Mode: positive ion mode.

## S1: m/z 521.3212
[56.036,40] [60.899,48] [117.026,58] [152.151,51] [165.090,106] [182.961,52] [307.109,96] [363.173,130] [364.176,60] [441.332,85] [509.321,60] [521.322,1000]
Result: Unknown. tR 468 s.

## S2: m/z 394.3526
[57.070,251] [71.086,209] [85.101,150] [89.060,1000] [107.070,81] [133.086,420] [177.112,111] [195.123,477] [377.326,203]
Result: Ion C21H48NO5+, likely [M+NH4]+ of C21H44O5; structure open. Likely class: Organooxygen compounds. Estimated probability 0.99. tR 446 s.
Peaks:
57.070 C4H9+
71.086 C5H11+
85.101 C6H13+
107.070 C4H11O3+
195.123 C8H19O5+
377.326 C21H45O5+ (loss of NH3)
Candidates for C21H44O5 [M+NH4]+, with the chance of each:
2-[2-[2-(2-tridecoxyethoxy)ethoxy]ethoxy]ethanol, CCCCCCCCCCCCCOCCOCCOCCOCCO 0.30
2-[2-[2-[2-(11-methyldodecoxy)ethoxy]ethoxy]ethoxy]ethanol, CC(C)CCCCCCCCCCOCCOCCOCCOCCO 0.05
not listed 0.65

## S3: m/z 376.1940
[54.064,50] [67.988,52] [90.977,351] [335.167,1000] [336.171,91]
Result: Not annotated. tR 468 s.

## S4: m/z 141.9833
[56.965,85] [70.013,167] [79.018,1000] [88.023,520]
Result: Not annotated. tR 423 s.

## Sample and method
Organism: Mus musculus
MS platform: Q Exactive
Preparation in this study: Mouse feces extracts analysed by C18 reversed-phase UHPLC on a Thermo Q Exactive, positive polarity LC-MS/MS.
Run details: medium: high-fat diet; genotype: Fpr1 knockout; material: feces
Study: SEED - Fpr1
Keywords: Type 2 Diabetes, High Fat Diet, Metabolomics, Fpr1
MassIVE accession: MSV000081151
